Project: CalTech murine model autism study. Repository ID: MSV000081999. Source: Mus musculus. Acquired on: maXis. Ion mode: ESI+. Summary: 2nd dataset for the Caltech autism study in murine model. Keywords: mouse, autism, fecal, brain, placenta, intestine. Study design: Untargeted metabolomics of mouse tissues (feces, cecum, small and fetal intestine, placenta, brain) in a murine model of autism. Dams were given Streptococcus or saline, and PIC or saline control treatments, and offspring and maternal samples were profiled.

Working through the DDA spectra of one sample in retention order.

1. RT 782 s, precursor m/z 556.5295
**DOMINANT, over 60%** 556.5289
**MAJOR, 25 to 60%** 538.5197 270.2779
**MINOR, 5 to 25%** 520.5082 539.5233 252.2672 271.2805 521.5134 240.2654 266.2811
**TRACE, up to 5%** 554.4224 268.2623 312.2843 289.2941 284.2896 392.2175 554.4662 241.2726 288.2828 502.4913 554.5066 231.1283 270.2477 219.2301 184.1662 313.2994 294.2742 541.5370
C34H70NO4+; most likely C34H69NO4 as [M+H]+. No structure assigned. Likely class: Sphingolipids. Confidence 0.96.
Peaks: m/z 556.5289 C34H70NO4+ precursor | m/z 538.5197 C34H68NO3+ | m/z 520.5082 C34H66NO2+ | m/z 270.2779 C17H36NO+ | m/z 268.2623 C17H34NO+ | m/z 252.2672 C17H34N+

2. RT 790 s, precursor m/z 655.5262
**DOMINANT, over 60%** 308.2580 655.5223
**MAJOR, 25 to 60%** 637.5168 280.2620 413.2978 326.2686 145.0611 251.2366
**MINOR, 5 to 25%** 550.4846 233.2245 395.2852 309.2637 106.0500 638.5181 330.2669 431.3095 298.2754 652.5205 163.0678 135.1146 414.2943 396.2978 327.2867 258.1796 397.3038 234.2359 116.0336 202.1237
C37H71N2O7+; most likely C37H70N2O7 as [M+H]+. No structure assigned. Likely class: Carboxylic acids and derivatives. Confidence 0.95.
Ranked candidates for C37H70N2O7 [M+H]+: CC(C)CCCCCCCCCCCC(=O)OC(CCCCCCCCCCCC(C)C)CC(=O)NCC(=O)NC(CO)C(=O)O, p=49% | NAGlySer 15:0/17:0, CCCCCCCCCCCCCCC(=O)OC(CCCCCCCC)CCCCCCCC(=O)NCC(=O)NC(CO)C(=O)O, p=5% | other, p=46%
Peaks: m/z 655.5223 C37H71N2O7+ precursor | m/z 431.3095 C22H43N2O6+ | m/z 413.2978 C22H41N2O5+ | m/z 397.3038 C22H41N2O4+ | m/z 330.2669 C21H34N2O+• | m/z 327.2867 C20H39O3+ | m/z 326.2686 C19H36NO3+ | m/z 308.2580 C19H34NO2+ | m/z 280.2620 C18H34NO+ | m/z 251.2366 C17H31O+ | m/z 233.2245 C17H29+ | m/z 145.0611 C5H9N2O3+ | m/z 116.0336 C4H6NO3+ | m/z 106.0500 C3H8NO3+

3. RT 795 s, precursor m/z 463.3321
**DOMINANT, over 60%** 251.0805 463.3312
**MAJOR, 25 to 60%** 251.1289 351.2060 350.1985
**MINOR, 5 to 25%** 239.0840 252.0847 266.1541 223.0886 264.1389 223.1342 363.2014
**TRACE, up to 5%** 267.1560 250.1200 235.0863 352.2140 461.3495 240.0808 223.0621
C30H43N2O2+; most likely C30H42N2O2 as [M+H]+. No structure assigned. Likely class: Anthracenes. Confidence 0.92.
Ranked candidates for C30H42N2O2 [M+H]+: 1,4-bis(2-ethylhexylamino)anthracene-9,10-dione, CCCCC(CC)CNc1ccc(NCC(CC)CCCC)c2c1C(=O)c1ccccc1C2=O, p=12% | 1,4-bis(octylamino)anthracene-9,10-dione, CCCCCCCCNc1ccc(NCCCCCCCC)c2c1C(=O)c1ccccc1C2=O, p=10% | other, p=78%
Peaks: m/z 463.3312 C30H43N2O2+ precursor | m/z 351.2060 C22H27N2O2+ | m/z 350.1985 C22H26N2O2+• | m/z 266.1541 C18H20NO+ | m/z 251.1289 C17H17NO+• | m/z 251.0805 C15H11N2O2+ | m/z 239.0840 C19H11+ | m/z 223.1342 C16H17N+•

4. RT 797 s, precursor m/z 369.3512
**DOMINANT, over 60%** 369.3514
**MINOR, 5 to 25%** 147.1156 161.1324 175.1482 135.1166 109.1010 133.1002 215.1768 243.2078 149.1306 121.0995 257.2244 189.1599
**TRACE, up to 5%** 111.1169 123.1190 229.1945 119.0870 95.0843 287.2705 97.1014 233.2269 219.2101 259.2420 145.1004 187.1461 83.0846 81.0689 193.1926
Ion formula C27H45+; adduct and structure open. Likely class: Steroids and steroid derivatives. Confidence 1.00.
Peaks: m/z 369.3514 C27H45+ precursor | m/z 259.2420 C19H31+ | m/z 257.2244 C19H29+ | m/z 229.1945 C17H25+ | m/z 219.2101 C16H27+ | m/z 175.1482 C13H19+ | m/z 161.1324 C12H17+ | m/z 147.1156 C11H15+ | m/z 145.1004 C11H13+ | m/z 135.1166 C10H15+ | m/z 133.1002 C10H13+ | m/z 111.1169 C8H15+ | m/z 109.1010 C8H13+ | m/z 97.1014 C7H13+ | m/z 95.0843 C7H11+ | m/z 83.0846 C6H11+ | m/z 81.0689 C6H9+

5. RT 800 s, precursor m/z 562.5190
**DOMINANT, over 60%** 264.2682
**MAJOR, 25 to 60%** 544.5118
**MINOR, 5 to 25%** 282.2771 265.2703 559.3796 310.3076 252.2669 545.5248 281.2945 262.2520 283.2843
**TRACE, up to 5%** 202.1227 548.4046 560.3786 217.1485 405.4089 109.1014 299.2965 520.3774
ceramide; Cer 18:1;O2/18:2; C36H67NO3; [M+H]+.
Peaks: m/z 282.2771 C18H36NO+ | m/z 264.2682 C18H34N+ | m/z 262.2520 C18H32N+ | m/z 252.2669 C17H34N+ | m/z 202.1227 C13H16NO+

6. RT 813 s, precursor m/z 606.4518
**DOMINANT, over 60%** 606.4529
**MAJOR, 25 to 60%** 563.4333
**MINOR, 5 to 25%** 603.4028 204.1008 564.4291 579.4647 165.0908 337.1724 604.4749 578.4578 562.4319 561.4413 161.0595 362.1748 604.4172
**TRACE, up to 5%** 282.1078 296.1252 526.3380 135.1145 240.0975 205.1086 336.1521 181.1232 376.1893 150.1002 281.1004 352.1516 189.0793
No annotation.

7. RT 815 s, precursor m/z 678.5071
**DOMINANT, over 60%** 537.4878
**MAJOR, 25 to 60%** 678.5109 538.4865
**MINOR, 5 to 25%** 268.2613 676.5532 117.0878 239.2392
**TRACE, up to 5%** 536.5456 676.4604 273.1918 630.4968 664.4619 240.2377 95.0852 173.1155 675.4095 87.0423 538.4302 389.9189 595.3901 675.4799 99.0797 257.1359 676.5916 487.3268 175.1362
Level 3: PE 31:0 | C36H72NO8P | [M+H]+.
Peaks: m/z 678.5109 C36H73NO8P+ precursor | m/z 537.4878 C34H65O4+ | m/z 268.2613 C17H34NO+

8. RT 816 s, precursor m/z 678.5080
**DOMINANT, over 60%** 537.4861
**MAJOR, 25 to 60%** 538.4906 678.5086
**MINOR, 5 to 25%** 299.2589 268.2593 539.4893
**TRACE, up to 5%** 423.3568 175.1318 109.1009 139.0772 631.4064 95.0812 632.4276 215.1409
[M+H]+ of PE 31:0, C36H72NO8P (rule-based lipid annotation).
Peaks: m/z 678.5086 C36H73NO8P+ precursor | m/z 537.4861 C34H65O4+ | m/z 423.3568 C23H52O4P+ | m/z 175.1318 C9H19O3+

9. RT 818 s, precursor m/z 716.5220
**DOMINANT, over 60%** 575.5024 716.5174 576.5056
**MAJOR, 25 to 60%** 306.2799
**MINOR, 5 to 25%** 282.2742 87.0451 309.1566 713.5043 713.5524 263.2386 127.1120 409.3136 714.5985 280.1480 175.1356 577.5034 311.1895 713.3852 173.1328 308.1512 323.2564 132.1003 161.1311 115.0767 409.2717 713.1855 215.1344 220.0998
[M+H]+ of PE 34:2, C39H74NO8P (rule-based lipid annotation).
Peaks: m/z 716.5174 C39H75NO8P+ precursor | m/z 575.5024 C37H67O4+ | m/z 409.2717 C20H42O6P+ | m/z 323.2564 C20H35O3+ | m/z 309.1566 C16H23NO5+• | m/z 175.1356 C12H17N+• | m/z 173.1328 C13H17+ | m/z 161.1311 C12H17+ | m/z 127.1120 C8H15O+

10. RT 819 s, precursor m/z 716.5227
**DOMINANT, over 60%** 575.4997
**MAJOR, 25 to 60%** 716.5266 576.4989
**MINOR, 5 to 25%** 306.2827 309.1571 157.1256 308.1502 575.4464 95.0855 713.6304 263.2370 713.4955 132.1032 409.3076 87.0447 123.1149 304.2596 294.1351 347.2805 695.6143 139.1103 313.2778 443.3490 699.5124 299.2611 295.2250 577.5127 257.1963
Lipid: PE 34:2 (C39H74NO8P, [M+H]+).
Peaks: m/z 716.5266 C39H75NO8P+ precursor | m/z 576.4989 C36H66NO4+ | m/z 575.4997 C37H67O4+ | m/z 409.3076 C21H46O5P+ | m/z 309.1571 C16H23NO5+• | m/z 295.2250 C18H31O3+ | m/z 263.2370 C18H31O+ | m/z 139.1103 C9H15O+ | m/z 95.0855 C7H11+

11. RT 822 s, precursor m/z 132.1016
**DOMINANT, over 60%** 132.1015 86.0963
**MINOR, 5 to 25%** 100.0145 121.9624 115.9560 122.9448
C6H14NO2+; most likely C6H13NO2 as [M+H]+. No structure assigned. Likely class: Carboxylic acids and derivatives. Confidence 0.97.
Ranked candidates for C6H13NO2 [M+H]+: Isoleucine, CCC(C)C(N)C(=O)O, p=30% | Leucine, CC(C)CC(N)C(=O)O, p=4% | other, p=66%
Peaks: m/z 132.1015 C6H14NO2+ precursor | m/z 86.0963 C5H12N+

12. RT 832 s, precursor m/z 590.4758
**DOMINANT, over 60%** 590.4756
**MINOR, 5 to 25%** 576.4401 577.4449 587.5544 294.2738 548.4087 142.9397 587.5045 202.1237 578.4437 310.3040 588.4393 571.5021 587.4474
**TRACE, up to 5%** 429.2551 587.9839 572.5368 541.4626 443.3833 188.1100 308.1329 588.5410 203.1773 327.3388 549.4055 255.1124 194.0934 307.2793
Unknown.

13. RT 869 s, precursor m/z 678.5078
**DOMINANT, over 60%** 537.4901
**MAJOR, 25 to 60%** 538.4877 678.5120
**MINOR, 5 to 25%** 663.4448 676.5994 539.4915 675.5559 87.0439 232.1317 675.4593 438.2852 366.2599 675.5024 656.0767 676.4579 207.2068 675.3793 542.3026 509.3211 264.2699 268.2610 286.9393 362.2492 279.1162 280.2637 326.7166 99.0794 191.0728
Lipid: PE 31:0 (C36H72NO8P, [M+H]+).
Peaks: m/z 678.5120 C36H73NO8P+ precursor | m/z 509.3211 C25H50O8P+ | m/z 280.2637 C18H34NO+ | m/z 232.1317 C14H18NO2+ | m/z 99.0794 C6H11O+ | m/z 87.0439 C4H7O2+

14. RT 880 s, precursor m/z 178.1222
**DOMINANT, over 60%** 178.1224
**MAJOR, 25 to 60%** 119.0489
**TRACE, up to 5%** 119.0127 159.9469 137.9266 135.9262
Ion formula C11H16NO+; adduct and structure open. Confidence 0.99.
Peaks: m/z 178.1224 C11H16NO+ precursor | m/z 119.0489 C8H7O+
